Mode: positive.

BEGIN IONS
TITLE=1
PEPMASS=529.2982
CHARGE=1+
72.0807 31 C4H10N+
86.0599 46 C4H8NO+
171.0764 100 C7H11N2O3+
242.1500 37 C11H20N3O3+
270.1450 94 C12H20N3O4+
284.1608 35 C13H22N3O4+
341.1818 36 C15H25N4O5+
355.2337 49
383.2289 36 C18H31N4O5+
416.2140 34 C17H30N5O7+
END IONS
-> C23H41N6O8+; most likely C23H40N6O8 as [M+H]+. No structure assigned. Likely class: Polypeptides. Confidence 0.99. Retention 158 s.

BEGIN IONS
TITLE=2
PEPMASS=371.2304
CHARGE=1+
70.0652 100 C4H8N+
72.0808 17 C4H10N+
127.0867 29
155.0816 13
169.1337 8 C9H17N2O+
215.1392 81 C10H19N2O3+
272.1609 16 C12H22N3O4+ (loss of C5H9NO)
END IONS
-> C17H31N4O5+; most likely C17H30N4O5 as [M+H]+. No structure assigned. Confidence 0.97. Retention 152 s.
Candidates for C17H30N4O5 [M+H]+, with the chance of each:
- CC(C)C(NC(=O)C1CCCN1C(=O)C(NC(=O)CN)C(C)C)C(=O)O (in silico) (21%)
- not listed (79%)

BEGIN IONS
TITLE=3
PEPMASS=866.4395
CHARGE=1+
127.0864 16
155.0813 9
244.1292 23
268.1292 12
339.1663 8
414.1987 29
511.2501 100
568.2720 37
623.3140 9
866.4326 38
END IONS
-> Not annotated. Retention 152 s.

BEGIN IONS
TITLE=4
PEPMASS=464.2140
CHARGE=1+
68.0495 4 C4H6N+
86.0601 60 C4H8NO+
120.0808 10 C8H10N+
143.0816 15 C6H11N2O2+
147.0765 4 C5H11N2O3+
171.0766 26 C7H11N2O3+
177.1025 10 C10H13N2O+
260.1243 100 C10H18N3O5+
END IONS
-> C21H30N5O7+; most likely C21H29N5O7 as [M+H]+. No structure assigned. Likely class: Carboxylic acids and derivatives. Confidence 0.99. Retention 157 s.
Candidates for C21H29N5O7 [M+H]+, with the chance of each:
- CC(NC(=O)CNC(=O)C1CC(O)CN1C(=O)C(Cc1ccccc1)NC(=O)CN)C(=O)O (in silico) (22%)
- not listed (78%)

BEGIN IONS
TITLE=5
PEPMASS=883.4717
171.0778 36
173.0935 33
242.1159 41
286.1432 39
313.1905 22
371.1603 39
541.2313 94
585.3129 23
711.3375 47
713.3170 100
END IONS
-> No confident match or formula. Retention 157 s.

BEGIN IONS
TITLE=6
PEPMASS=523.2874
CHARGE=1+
70.0651 92 C4H8N+
127.0866 100
155.0815 43
215.1393 51 C10H19N2O3+
234.1242 10 C12H16N3O2+
252.1348 14 C12H18N3O3+
272.1611 8 C12H22N3O4+
309.1564 21 C14H21N4O4+
369.2137 23 C17H29N4O5+
523.2870 14 C24H39N6O7+ (precursor)
END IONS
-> C24H39N6O7+; most likely C24H38N6O7 as [M+H]+. No structure assigned. Likely class: Polypeptides. Confidence 0.93. Retention 157 s.
Candidates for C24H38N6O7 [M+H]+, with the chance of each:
- CC(C)C(NC(=O)C1CCCN1C(=O)CNC(=O)C1CCCN1C(=O)C1CCCN1C(=O)CN)C(=O)O (in silico) (19%)
- not listed (81%)

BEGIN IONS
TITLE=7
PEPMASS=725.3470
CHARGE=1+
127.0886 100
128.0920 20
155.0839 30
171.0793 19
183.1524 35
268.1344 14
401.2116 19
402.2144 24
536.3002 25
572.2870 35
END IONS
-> No confident match or formula. Retention 151 s.

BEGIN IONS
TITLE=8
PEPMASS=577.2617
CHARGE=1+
86.0600 33 C4H8NO+
120.0807 34 C8H10N+
132.0655 31 C5H10NO3+
143.0815 23 C6H11N2O2+
171.0765 100 C7H11N2O3+
188.1031 27 C7H14N3O3+
242.1137 66 C10H16N3O4+
318.1451 32 C16H20N3O4+
373.1722 38 C15H25N4O7+
446.2032 22 C21H28N5O6+
END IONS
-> C26H37N6O9+; most likely C26H36N6O9 as [M+H]+. No structure assigned. Confidence 0.99. Retention 158 s.

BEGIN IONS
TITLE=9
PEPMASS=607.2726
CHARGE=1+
86.0600 31 C4H8NO+
132.0656 29 C5H10NO3+
171.0766 54 C7H11N2O3+
177.1024 16 C10H13N2O+
215.1030 48 C9H15N2O4+
233.1136 16 C9H17N2O5+
272.1245 100 C11H18N3O5+
385.1722 49 C16H25N4O7+
403.1829 57 C16H27N4O8+
476.2135 18 C22H30N5O7+
END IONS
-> C27H39N6O10+; most likely C27H38N6O10 as [M+H]+. No structure assigned. Likely class: Carboxylic acids and derivatives. Confidence 0.98. Retention 151 s.
Candidates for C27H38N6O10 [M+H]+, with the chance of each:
- CC(O)C(NC(=O)CNC(=O)C1CC(O)CN1C(=O)C(Cc1ccccc1)NC(=O)CN)C(=O)N1CC(O)CC1C(=O)O (in silico) (18%)
- not listed (82%)

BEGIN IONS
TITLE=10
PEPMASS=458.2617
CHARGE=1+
86.0601 20 C4H8NO+
86.0964 25 C5H12N+
189.0871 100 C7H13N2O4+
END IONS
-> Composition C20H36N5O7+; not identified further. Likely class: Carboxylic acids and derivatives. Confidence 0.98. Retention 156 s.

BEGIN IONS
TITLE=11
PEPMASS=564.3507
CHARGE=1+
110.0712 100 C5H8N3+
127.0866 18
185.1650 20 C10H21N2O+
213.1602 18 C11H21N2O2+
235.1194 32 C11H15N4O2+
237.1351 19 C11H17N4O2+
253.1299 26 C11H17N4O3+
421.2932 15 C21H37N6O3+
449.2877 24 C22H37N6O4+
564.3508 20 C27H46N7O6+ (precursor)
END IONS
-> C27H46N7O6+; most likely C27H45N7O6 as [M+H]+. No structure assigned. Likely class: Polypeptides. Confidence 0.99. Retention 152 s.

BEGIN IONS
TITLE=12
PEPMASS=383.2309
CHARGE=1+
70.0651 100 C4H8N+
86.0965 11 C5H12N+
116.0707 26 C5H10NO2+
173.0924 48 C7H13N2O3+
183.1495 79 C10H19N2O+
211.1446 13 C11H19N2O2+
268.1664 6 C13H22N3O3+
296.1613 5 C14H22N3O4+ (loss of C4H9NO)
END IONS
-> C18H31N4O5+; most likely C18H30N4O5 as [M+H]+. No structure assigned. Confidence 0.97. Retention 153 s.
Candidates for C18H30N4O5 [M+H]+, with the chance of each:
- CCC(C)C(NC(=O)C1CCCN1)C(=O)NCC(=O)N1CCCC1C(=O)O (in silico) (7%)
- CC(C)CC(NC(=O)C1CCCN1)C(=O)NCC(=O)N1CCCC1C(=O)O (in silico) (6%)
- not listed (87%)

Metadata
Source: Burkholderia
Mass spectrometer: Orbitrap ID-X
Sample: medium: 2S4G; method: Orbitrap ID-X LC-MS/MS; extract: XAD resin
Study: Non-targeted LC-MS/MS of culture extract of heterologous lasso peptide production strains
